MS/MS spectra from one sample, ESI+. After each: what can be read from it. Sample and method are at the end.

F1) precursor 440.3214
355.2011[57]
287.1388[39]
175.1329[86] "C9H19O3+"
173.1175[18]
157.1224[12]
144.0808[10]
117.0911[433] "C6H13O2+"
115.0754[720] "C6H11O2+"
103.0390[12]
101.0963[23]
99.0805[40]
97.0649[100] "C6H9O+"
87.0804[15]
87.0443[25]
75.0441[13]
69.0700[35]
59.0493[1000] "C3H7O+"
57.0337[119] "C3H5O+"
Annotation?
C21H46NO8+; most likely C21H42O8 as [M+NH4]+. No structure assigned. Likely class: Organooxygen compounds. RT 16.4 min.
Ranked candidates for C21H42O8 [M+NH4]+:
  CC(O)COC(C)COC(C)COC(C)COC(C)COC(C)COCC1CO1 (in silico), p=0.10
  CC(=O)COC(C)COC(C)COC(C)COC(C)COC(C)COC(C)CO (in silico), p=0.03
  something else, p=0.87

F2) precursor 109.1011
109.1012[1000] "C8H13+ (precursor)"
107.0855[32]
107.0491[30]
105.0447[15]
98.8916[13]
95.0491[32]
94.0413[143]
91.0540[28]
81.0699[318] "C6H9+ (loss of C2H4)"
79.0542[78] "C6H7+ (loss of C2H6)"
67.0543[759] "C5H7+ (loss of C3H6)"
65.0387[16]
55.0544[56] "C4H7+ (loss of C4H6)"
53.0388[17]
Best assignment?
Ion formula C8H13+; adduct and structure open. RT 16.5 min.

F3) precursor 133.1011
133.1012[1000] "C10H13+ (precursor)"
131.0856[52]
119.0189[24]
105.0700[509] "C8H9+ (loss of C2H4)"
105.0035[16]
93.0698[23] "C7H9+ (loss of C3H4)"
91.0543[145] "C7H7+ (loss of C3H6)"
86.9270[12]
72.0444[13]
Which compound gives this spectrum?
Ion formula C10H13+; adduct and structure open. RT 16.5 min.

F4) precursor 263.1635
263.1636[1000] "C16H23O3+ (precursor)"
245.1533[404] "C16H21O2+ (loss of H2O)"
245.1170[139]
231.1369[77] "C15H19O2+ (loss of CH4O)"
227.1436[75] "C16H19O+ (loss of 2 H2O)"
221.1540[63] "C14H21O2+ (loss of C2H2O)"
217.1586[268] "C15H21O+ (loss of CH2O2)"
217.1221[73] "C14H17O2+ (loss of C2H6O)"
217.1008[75]
203.1431[279] "C14H19O+ (loss of C2H4O2)"
203.1067[229] "C13H15O2+ (loss of C3H8O)"
201.1273[68] "C14H17O+ (loss of C2H6O2)"
199.1484[110] "C15H19+ (loss of CH2O2 + H2O)"
199.1123[74] "C14H15O+ (loss of C2H8O2)"
189.1276[75] "C13H17O+ (loss of C3H6O2)"
185.1327[103] "C14H17+ (loss of C2H6O3)"
175.1483[105] "C13H19+ (loss of C3H4O3)"
175.1118[66] "C12H15O+ (loss of C4H8O2)"
173.1326[99] "C13H17+ (loss of C3H6O3)"
171.1167[80] "C13H15+ (loss of C3H8O3)"
161.0960[91] "C11H13O+ (loss of C5H10O2)"
159.1166[74] "C12H15+ (loss of C4H8O3)"
147.0805[61] "C10H11O+ (loss of C6H12O2)"
133.1013[84] "C10H13+ (loss of C6H10O3)"
121.1013[58] "C9H13+ (loss of C7H10O3)"
119.0857[87] "C9H11+ (loss of C7H12O3)"
107.0857[70] "C8H11+ (loss of C8H12O3)"
81.0700[59] "C6H9+ (loss of C10H14O3)"
Identity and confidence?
Ion formula C16H23O3+; adduct and structure open. RT 16.5 min.

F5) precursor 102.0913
102.0914[1000] "C5H12NO+ (precursor)"
85.0284[40]
84.0808[13] "C5H10N+ (loss of H2O)"
74.0964[202] "C4H12N+ (loss of CO)"
74.0601[148] "C3H8NO+ (loss of C2H4)"
74.0237[16]
72.0808[26] "C4H10N+ (loss of CH2O)"
62.9433[8]
60.0445[19] "C2H6NO+ (loss of C3H6)"
58.0653[145] "C3H8N+ (loss of C2H4O)"
57.0701[25] "C4H9+ (loss of CH3NO)"
56.0497[44] "C3H6N+ (loss of C2H6O)"
Annotation?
Ion formula C5H12NO+; adduct and structure open. RT 16.4 min.

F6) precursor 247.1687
247.1689[1000] "C16H23O2+ (precursor)"
229.1586[237] "C16H21O+ (loss of H2O)"
229.1224[173]
229.0861[59]
211.1481[60] "C16H19+ (loss of 2 H2O)"
205.1587[547] "C14H21O+ (loss of C2H2O)"
205.1224[118] "C13H17O2+ (loss of C3H6)"
204.1510[137] "C14H20O+•"
203.1431[111] "C14H19O+ (loss of C2H4O)"
201.1637[107] "C15H21+ (loss of CH2O2)"
201.1275[165] "C14H17O+ (loss of C2H6O)"
191.1067[88] "C12H15O2+ (loss of C4H8)"
189.1275[113] "C13H17O+ (loss of C3H6O)"
187.1482[305] "C14H19+ (loss of C2H4O2)"
187.1118[199] "C13H15O+ (loss of C3H8O)"
185.1326[69] "C14H17+ (loss of C2H6O2)"
177.0907[47] "C11H13O2+ (loss of C5H10)"
173.1326[79] "C13H17+ (loss of C3H6O2)"
173.0962[203] "C12H13O+ (loss of C4H10O)"
161.0961[59] "C11H13O+ (loss of C5H10O)"
159.1167[93] "C12H15+ (loss of C4H8O2)"
147.1168[156] "C11H15+ (loss of C5H8O2)"
145.1013[90] "C11H13+ (loss of C5H10O2)"
135.0803[61] "C9H11O+ (loss of C7H12O)"
133.1014[51] "C10H13+ (loss of C6H10O2)"
119.0855[70] "C9H11+ (loss of C7H12O2)"
107.0856[53] "C8H11+ (loss of C8H12O2)"
95.0856[64] "C7H11+ (loss of C9H12O2)"
Identity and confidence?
Ion formula C16H23O2+; adduct and structure open. RT 16.4 min.

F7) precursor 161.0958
161.0961[1000] "C11H13O+ (precursor)"
153.0636[8]
146.9743[32]
146.0726[12]
143.0857[59] "C11H11+ (loss of H2O)"
133.1012[199] "C10H13+ (loss of CO)"
133.0648[196] "C9H9O+ (loss of C2H4)"
132.9588[27]
131.0857[11] "C10H11+ (loss of CH2O)"
129.0544[22]
119.0856[222] "C9H11+ (loss of C2H2O)"
117.1302[7]
115.0543[8]
105.0700[173] "C8H9+ (loss of C3H4O)"
101.0598[27]
95.0855[9] "C7H11+ (loss of C4H2O)"
93.0697[17] "C7H9+ (loss of C4H4O)"
91.0544[37] "C7H7+ (loss of C4H6O)"
81.0700[21] "C6H9+ (loss of C5H4O)"
80.9379[8]
79.0543[9]
69.0699[15] "C5H9+ (loss of C6H4O)"
67.0543[14] "C5H7+ (loss of C6H6O)"
62.9820[8]
Identity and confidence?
Ion formula C11H13O+; adduct and structure open. RT 16.6 min.

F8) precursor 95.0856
95.0856[1000] "C7H11+ (precursor)"
93.0699[87]
77.9918[14]
67.0543[559] "C5H7+ (loss of C2H4)"
65.0386[23] "C5H5+ (loss of C2H6)"
55.0545[137] "C4H7+ (loss of C3H4)"
53.0389[21]
What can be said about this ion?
Ion formula C7H11+; adduct and structure open. RT 16.4 min.
Ranked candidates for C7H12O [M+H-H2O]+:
  2E,4Z-Heptadien-1-ol, CCC=CC=CCO, p=0.11
  something else, p=0.89

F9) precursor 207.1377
207.1381[1000] "C13H19O2+ (precursor)"
189.1637[68]
189.1275[304] "C13H17O+ (loss of H2O)"
189.0911[63]
180.0808[55]
179.1431[169] "C12H19O+ (loss of CO)"
165.1275[66] "C11H17O+ (loss of C2H2O)"
165.1024[39]
165.0911[41] "C10H13O2+ (loss of C3H6)"
161.1325[328] "C12H17+ (loss of CH2O2)"
161.0964[39] "C11H13O+ (loss of C2H6O)"
151.0755[78] "C9H11O2+ (loss of C4H8)"
149.0963[111] "C10H13O+ (loss of C3H6O)"
147.1168[295] "C11H15+ (loss of C2H4O2)"
147.0802[48] "C10H11O+ (loss of C3H8O)"
133.1013[94] "C10H13+ (loss of C3H6O2)"
123.1169[40] "C9H15+ (loss of C4H4O2)"
123.0805[66] "C8H11O+ (loss of C5H8O)"
121.1011[62] "C9H13+ (loss of C4H6O2)"
119.0855[114] "C9H11+ (loss of C4H8O2)"
118.9985[44]
109.0648[40] "C7H9O+ (loss of C6H10O)"
107.0856[66] "C8H11+ (loss of C5H8O2)"
105.0699[60] "C8H9+ (loss of C5H10O2)"
95.0854[48] "C7H11+ (loss of C6H8O2)"
93.0698[44] "C7H9+ (loss of C6H10O2)"
81.0699[64] "C6H9+ (loss of C7H10O2)"
72.0444[212]
Annotation?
Ion formula C13H19O2+; adduct and structure open. RT 16.7 min.

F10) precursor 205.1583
205.1586[1000] "C14H21O+ (precursor)"
187.1482[147] "C14H19+ (loss of H2O)"
187.1118[115]
177.1637[27] "C13H21+ (loss of CO)"
177.1276[56] "C12H17O+ (loss of C2H4)"
177.0698[41]
163.1482[50] "C12H19+ (loss of C2H2O)"
163.1117[86] "C11H15O+ (loss of C3H6)"
163.0755[25]
161.1325[56] "C12H17+ (loss of C2H4O)"
159.1169[131] "C12H15+ (loss of C2H6O)"
149.1324[53] "C11H17+ (loss of C3H4O)"
149.0960[72] "C10H13O+ (loss of C4H8)"
147.1168[88] "C11H15+ (loss of C3H6O)"
145.1012[158] "C11H13+ (loss of C3H8O)"
135.1168[60] "C10H15+ (loss of C4H6O)"
135.0804[37] "C9H11O+ (loss of C5H10)"
133.1011[41] "C10H13+ (loss of C4H8O)"
131.0854[45] "C10H11+ (loss of C4H10O)"
121.1012[79] "C9H13+ (loss of C5H8O)"
119.0857[59] "C9H11+ (loss of C5H10O)"
116.1070[49]
109.1012[32] "C8H13+ (loss of C6H8O)"
107.0856[86] "C8H11+ (loss of C6H10O)"
105.0699[29] "C8H9+ (loss of C6H12O)"
95.0855[46] "C7H11+ (loss of C7H10O)"
93.0699[36] "C7H9+ (loss of C7H12O)"
81.0699[30] "C6H9+ (loss of C8H12O)"
Annotation?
Ion formula C14H21O+; adduct and structure open. RT 16.6 min.

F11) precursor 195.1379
195.1374[836] "C12H19O2+ (precursor)"
181.0704[44]
180.0930[42]
177.1274[457] "C12H17O+ (loss of H2O)"
177.0910[78]
167.1426[40] "C11H19O+ (loss of CO)"
167.0856[99]
163.0753[74]
163.0389[429]
159.1167[111] "C12H15+ (loss of 2 H2O)"
149.1325[554] "C11H17+ (loss of CH2O2)"
149.0961[58] "C10H13O+ (loss of C2H6O)"
139.0754[65] "C8H11O2+ (loss of C4H8)"
138.0658[38]
137.0958[43] "C9H13O+ (loss of C3H6O)"
135.1168[1000] "C10H15+ (loss of C2H4O2)"
135.0804[61] "C9H11O+ (loss of C3H8O)"
133.1010[79] "C10H13+ (loss of C2H6O2)"
133.0859[78]
121.1012[127] "C9H13+ (loss of C3H6O2)"
119.0852[36]
109.1012[54] "C8H13+ (loss of C4H6O2)"
107.0855[117] "C8H11+ (loss of C4H8O2)"
95.0855[98] "C7H11+ (loss of C5H8O2)"
93.0698[106] "C7H9+ (loss of C5H10O2)"
89.0597[211]
84.0805[40]
81.0698[78] "C6H9+ (loss of C6H10O2)"
What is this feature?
Ion formula C12H19O2+; adduct and structure open. RT 16.6 min.

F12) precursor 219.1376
219.1380[1000] "C14H19O2+ (precursor)"
201.1638[102]
201.1276[240] "C14H17O+ (loss of H2O)"
201.0915[72]
191.1431[158] "C13H19O+ (loss of CO)"
177.1274[121] "C12H17O+ (loss of C2H2O)"
177.0911[78] "C11H13O2+ (loss of C3H6)"
175.1120[52] "C12H15O+ (loss of C2H4O)"
173.1325[327] "C13H17+ (loss of CH2O2)"
173.0962[68] "C12H13O+ (loss of C2H6O)"
163.1116[60] "C11H15O+ (loss of C3H4O)"
161.1325[53] "C12H17+ (loss of C2H2O2)"
161.0959[77] "C11H13O+ (loss of C3H6O)"
159.1169[306] "C12H15+ (loss of C2H4O2)"
159.0804[63] "C11H11O+ (loss of C3H8O)"
145.1012[121] "C11H13+ (loss of C3H6O2)"
141.0006[113]
135.1169[56] "C10H15+ (loss of C4H4O2)"
135.0804[69] "C9H11O+ (loss of C5H8O)"
133.1011[73] "C10H13+ (loss of C4H6O2)"
131.0855[105] "C10H11+ (loss of C4H8O2)"
121.1012[66] "C9H13+ (loss of C5H6O2)"
119.0856[80] "C9H11+ (loss of C5H8O2)"
107.0857[71] "C8H11+ (loss of C6H8O2)"
105.0700[68] "C8H9+ (loss of C6H10O2)"
95.0856[75] "C7H11+ (loss of C7H8O2)"
95.0492[65] "C6H7O+ (loss of C8H12O)"
81.0699[56] "C6H9+ (loss of C8H10O2)"
What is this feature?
Ion formula C14H19O2+; adduct and structure open. RT 16.5 min.

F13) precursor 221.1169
221.1171[277] "C13H17O3+ (precursor)"
203.1430[238]
203.1068[151] "C13H15O2+ (loss of H2O)"
193.1588[45]
191.1431[96]
185.1326[64]
179.1431[42]
179.1067[100] "C11H15O2+ (loss of C2H2O)"
179.0855[59]
175.1481[164]
175.1118[1000] "C12H15O+ (loss of CH2O2)"
165.0910[113] "C10H13O2+ (loss of C3H4O)"
163.1118[43] "C11H15O+ (loss of C2H2O2)"
161.1325[217]
161.0960[69] "C11H13O+ (loss of C2H4O2)"
159.1170[42] "C12H15+ (loss of CH2O3)"
147.1168[72] "C11H15+ (loss of C2H2O3)"
137.0961[39]
133.1012[333] "C10H13+ (loss of C3H4O3)"
121.1012[48] "C9H13+ (loss of C4H4O3)"
119.0855[105] "C9H11+ (loss of C4H6O3)"
111.0805[127] "C7H11O+ (loss of C6H6O2)"
109.0649[33]
107.0855[47] "C8H11+ (loss of C5H6O3)"
105.0699[67] "C8H9+ (loss of C5H8O3)"
95.0855[34]
93.0698[34]
81.0699[44] "C6H9+ (loss of C7H8O3)"
Best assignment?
C13H17O3+; most likely C13H16O3 as [M+H]+. No structure assigned. RT 16.4 min.

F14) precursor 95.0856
95.0855[1000] "C7H11+ (precursor)"
93.0699[113]
91.0543[17]
88.1039[10]
77.9920[12]
77.0386[10]
74.0467[12]
69.0342[9]
67.0543[656] "C5H7+ (loss of C2H4)"
65.0387[36] "C5H5+ (loss of C2H6)"
55.0544[152] "C4H7+ (loss of C3H4)"
53.0388[19]
What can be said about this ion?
Ion formula C7H11+; adduct and structure open. RT 16.6 min.

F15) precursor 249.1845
249.1846[1000] "C16H25O2+ (precursor)"
231.1742[209] "C16H23O+ (loss of H2O)"
231.1380[46]
207.1743[83] "C14H23O+ (loss of C2H2O)"
205.1587[94] "C14H21O+ (loss of C2H4O)"
203.1794[55] "C15H23+ (loss of CH2O2)"
203.1431[41] "C14H19O+ (loss of C2H6O)"
191.1431[91] "C13H19O+ (loss of C3H6O)"
189.1638[96] "C14H21+ (loss of C2H4O2)"
189.1275[59] "C13H17O+ (loss of C3H8O)"
175.1117[55] "C12H15O+ (loss of C4H10O)"
173.1326[41] "C13H17+ (loss of C3H8O2)"
165.1275[511] "C11H17O+ (loss of C5H8O)"
161.0961[51] "C11H13O+ (loss of C5H12O)"
151.1118[200] "C10H15O+ (loss of C6H10O)"
147.1168[82] "C11H15+ (loss of C5H10O2)"
137.0961[52] "C9H13O+ (loss of C7H12O)"
133.1012[87] "C10H13+ (loss of C6H12O2)"
123.0804[59] "C8H11O+ (loss of C8H14O)"
121.1012[168] "C9H13+ (loss of C7H12O2)"
111.0805[43] "C7H11O+ (loss of C9H14O)"
109.1012[60] "C8H13+ (loss of C8H12O2)"
107.0856[80] "C8H11+ (loss of C8H14O2)"
99.0805[217] "C6H11O+ (loss of C10H14O)"
95.0856[42] "C7H11+ (loss of C9H14O2)"
85.0648[197] "C5H9O+ (loss of C11H16O)"
83.0492[76] "C5H7O+ (loss of C11H18O)"
59.0493[56] "C3H7O+ (loss of C13H18O)"
What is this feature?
Ion formula C16H25O2+; adduct and structure open. RT 16.5 min.

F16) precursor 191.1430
191.1431[1000] "C13H19O+ (precursor)"
173.1325[251] "C13H17+ (loss of H2O)"
173.0961[144]
163.1480[42] "C12H19+ (loss of CO)"
163.1116[50] "C11H15O+ (loss of C2H4)"
163.0753[26]
161.1322[29] "C12H17+ (loss of CH2O)"
149.1324[42] "C11H17+ (loss of C2H2O)"
149.0961[77] "C10H13O+ (loss of C3H6)"
147.1167[66] "C11H15+ (loss of C2H4O)"
145.1012[164] "C11H13+ (loss of C2H6O)"
135.1169[34] "C10H15+ (loss of C3H4O)"
135.0805[61] "C9H11O+ (loss of C4H8)"
133.1011[99] "C10H13+ (loss of C3H6O)"
131.0856[110] "C10H11+ (loss of C3H8O)"
123.0803[17] "C8H11O+ (loss of C5H8)"
121.1011[59] "C9H13+ (loss of C4H6O)"
119.0855[35] "C9H11+ (loss of C4H8O)"
117.0698[18] "C9H9+ (loss of C4H10O)"
109.1011[21] "C8H13+ (loss of C5H6O)"
109.0649[21] "C7H9O+ (loss of C6H10)"
107.0856[63] "C8H11+ (loss of C5H8O)"
105.0699[37] "C8H9+ (loss of C5H10O)"
95.0856[29] "C7H11+ (loss of C6H8O)"
93.0698[42] "C7H9+ (loss of C6H10O)"
91.0543[19] "C7H7+ (loss of C6H12O)"
81.0699[32] "C6H9+ (loss of C7H10O)"
69.0698[18] "C5H9+ (loss of C8H10O)"
What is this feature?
Ion formula C13H19O+; adduct and structure open. RT 16.4 min.

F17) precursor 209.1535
209.1537[718] "C13H21O2+ (precursor)"
191.1431[1000] "C13H19O+ (loss of H2O)"
191.0705[47]
181.1224[103] "C11H17O2+ (loss of C2H4)"
181.1010[48]
173.1326[352] "C13H17+ (loss of 2 H2O)"
163.1481[144] "C12H19+ (loss of CH2O2)"
163.1118[58] "C11H15O+ (loss of C2H6O)"
153.0910[476] "C9H13O2+ (loss of C4H8)"
151.1118[121] "C10H15O+ (loss of C3H6O)"
149.1326[163] "C11H17+ (loss of C2H4O2)"
149.0963[60] "C10H13O+ (loss of C3H8O)"
147.1171[50] "C11H15+ (loss of C2H6O2)"
135.1167[84] "C10H15+ (loss of C3H6O2)"
133.1013[67] "C10H13+ (loss of C3H8O2)"
131.0854[69] "C10H11+ (loss of C3H10O2)"
125.0598[47] "C7H9O2+ (loss of C6H12)"
123.0805[104] "C8H11O+ (loss of C5H10O)"
121.1012[88] "C9H13+ (loss of C4H8O2)"
111.0805[942] "C7H11O+ (loss of C6H10O)"
109.1012[54] "C8H13+ (loss of C5H8O2)"
109.0648[47] "C7H9O+ (loss of C6H12O)"
107.0855[93] "C8H11+ (loss of C5H10O2)"
99.0805[106] "C6H11O+ (loss of C7H10O)"
95.0856[77] "C7H11+ (loss of C6H10O2)"
93.0700[78] "C7H9+ (loss of C6H12O2)"
81.0699[90] "C6H9+ (loss of C7H12O2)"
71.0492[50] "C4H7O+ (loss of C9H14O)"
Which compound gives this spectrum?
Ion formula C13H21O2+; adduct and structure open. RT 16.5 min.

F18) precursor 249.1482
249.1484[416] "C15H21O3+ (precursor)"
231.1741[410]
231.1380[84] "C15H19O2+ (loss of H2O)"
207.1743[161]
205.1587[199] "C14H21O+ (loss of CO2)"
203.1794[98]
203.1430[81] "C14H19O+ (loss of CH2O2)"
191.1430[173] "C13H19O+ (loss of C2H2O2)"
189.1638[196]
189.1274[114] "C13H17O+ (loss of C2H4O2)"
175.1117[105] "C12H15O+ (loss of C3H6O2)"
173.1325[80] "C13H17+ (loss of C2H4O3)"
165.1274[1000] "C11H17O+ (loss of C4H4O2)"
161.0961[100] "C11H13O+ (loss of C4H8O2)"
151.1117[383] "C10H15O+ (loss of C5H6O2)"
147.1168[162] "C11H15+ (loss of C4H6O3)"
137.0961[95] "C9H13O+ (loss of C6H8O2)"
133.1012[152] "C10H13+ (loss of C5H8O3)"
123.0804[116] "C8H11O+ (loss of C7H10O2)"
121.1011[311] "C9H13+ (loss of C6H8O3)"
111.0805[82] "C7H11O+ (loss of C8H10O2)"
109.1012[101] "C8H13+ (loss of C7H8O3)"
107.0855[152] "C8H11+ (loss of C7H10O3)"
99.0805[420] "C6H11O+ (loss of C9H10O2)"
95.0855[84] "C7H11+ (loss of C8H10O3)"
85.0648[374] "C5H9O+ (loss of C10H12O2)"
83.0491[130] "C5H7O+ (loss of C10H14O2)"
59.0493[108] "C3H7O+ (loss of C12H14O2)"
Which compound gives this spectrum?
C15H21O3+; most likely C15H20O3 as [M+H]+. No structure assigned. RT 16.5 min.

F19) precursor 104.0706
104.0706[385] "C4H10NO2+ (precursor)"
86.0600[199] "C4H8NO+ (loss of H2O)"
76.0758[55] "C3H10NO+ (loss of CO)"
74.9966[35]
74.0600[52] "C3H8NO+ (loss of CH2O)"
72.0444[161] "C3H6NO+ (loss of CH4O)"
69.0157[37]
62.0601[45] "C2H8NO+ (loss of C2H2O)"
60.0809[34]
58.0653[314] "C3H8N+ (loss of CH2O2)"
56.0497[1000] "C3H6N+ (loss of CH4O2)"
Best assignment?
Ion formula C4H10NO2+; adduct and structure open. RT 16.6 min.

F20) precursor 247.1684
247.1689[1000] "C16H23O2+ (precursor)"
229.1585[179] "C16H21O+ (loss of H2O)"
229.1221[154]
205.1587[723] "C14H21O+ (loss of C2H2O)"
205.1224[215] "C13H17O2+ (loss of C3H6)"
204.1509[259] "C14H20O+•"
203.1432[111] "C14H19O+ (loss of C2H4O)"
201.1637[94] "C15H21+ (loss of CH2O2)"
201.1273[129] "C14H17O+ (loss of C2H6O)"
191.1067[206] "C12H15O2+ (loss of C4H8)"
191.0702[38]
189.1274[99] "C13H17O+ (loss of C3H6O)"
187.1481[409] "C14H19+ (loss of C2H4O2)"
187.1118[111] "C13H15O+ (loss of C3H8O)"
185.1325[86] "C14H17+ (loss of C2H6O2)"
173.1326[66] "C13H17+ (loss of C3H6O2)"
173.0961[154] "C12H13O+ (loss of C4H10O)"
171.1165[37] "C13H15+ (loss of C3H8O2)"
161.0960[105] "C11H13O+ (loss of C5H10O)"
159.1168[85] "C12H15+ (loss of C4H8O2)"
147.1168[365] "C11H15+ (loss of C5H8O2)"
145.1011[105] "C11H13+ (loss of C5H10O2)"
135.0803[38] "C9H11O+ (loss of C7H12O)"
133.1010[44] "C10H13+ (loss of C6H10O2)"
127.0753[58] "C7H11O2+ (loss of C9H12)"
119.0856[150] "C9H11+ (loss of C7H12O2)"
83.0855[60] "C6H11+ (loss of C10H12O2)"
59.0493[41] "C3H7O+ (loss of C13H16O)"
Identity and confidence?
Ion formula C16H23O2+; adduct and structure open. RT 16.5 min.

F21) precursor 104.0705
104.0705[329] "C4H10NO2+ (precursor)"
90.0596[36]
87.9682[33]
87.0682[43]
86.9171[29]
86.0965[39]
86.0601[155] "C4H8NO+ (loss of H2O)"
76.0758[33]
74.0601[64] "C3H8NO+ (loss of CH2O)"
72.0445[184] "C3H6NO+ (loss of CH4O)"
65.9367[31]
58.0653[361] "C3H8N+ (loss of CH2O2)"
57.0337[35]
56.0497[1000] "C3H6N+ (loss of CH4O2)"
Annotation?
C4H10NO2+; most likely C4H9NO2 as [M+H]+. No structure assigned. RT 16.4 min.

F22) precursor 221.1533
221.1535[1000] "C14H21O2+ (precursor)"
203.1796[96]
203.1432[379] "C14H19O+ (loss of H2O)"
203.1066[141]
193.1587[88] "C13H21O+ (loss of CO)"
191.1431[181] "C13H19O+ (loss of CH2O)"
185.1328[123] "C14H17+ (loss of 2 H2O)"
179.1432[73] "C12H19O+ (loss of C2H2O)"
175.1482[344] "C13H19+ (loss of CH2O2)"
175.1119[619] "C12H15O+ (loss of C2H6O)"
165.0914[114] "C10H13O2+ (loss of C4H8)"
163.1120[67] "C11H15O+ (loss of C3H6O)"
161.1327[375] "C12H17+ (loss of C2H4O2)"
161.0963[104] "C11H13O+ (loss of C3H8O)"
147.1170[128] "C11H15+ (loss of C3H6O2)"
135.1168[211] "C10H15+ (loss of C4H6O2)"
133.1013[274] "C10H13+ (loss of C4H8O2)"
123.0806[104] "C8H11O+ (loss of C6H10O)"
121.1012[77] "C9H13+ (loss of C5H8O2)"
119.0856[197] "C9H11+ (loss of C5H10O2)"
111.0805[293] "C7H11O+ (loss of C7H10O)"
109.1012[72] "C8H13+ (loss of C6H8O2)"
107.0857[94] "C8H11+ (loss of C6H10O2)"
105.0700[94] "C8H9+ (loss of C6H12O2)"
95.0856[79] "C7H11+ (loss of C7H10O2)"
93.0700[87] "C7H9+ (loss of C7H12O2)"
81.0699[105] "C6H9+ (loss of C8H12O2)"
71.0492[61] "C4H7O+ (loss of C10H14O)"
Annotation?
Ion formula C14H21O2+; adduct and structure open. RT 16.5 min.

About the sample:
MS platform: Q Exactive HF
Study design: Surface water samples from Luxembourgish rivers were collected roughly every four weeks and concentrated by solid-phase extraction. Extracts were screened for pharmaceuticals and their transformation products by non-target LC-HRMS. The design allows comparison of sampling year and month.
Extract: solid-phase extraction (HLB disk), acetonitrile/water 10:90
Material: river surface water
Method: LC-HRMS Q Exactive HF, positive mode
Setting: river, Luxembourg monitoring
Project: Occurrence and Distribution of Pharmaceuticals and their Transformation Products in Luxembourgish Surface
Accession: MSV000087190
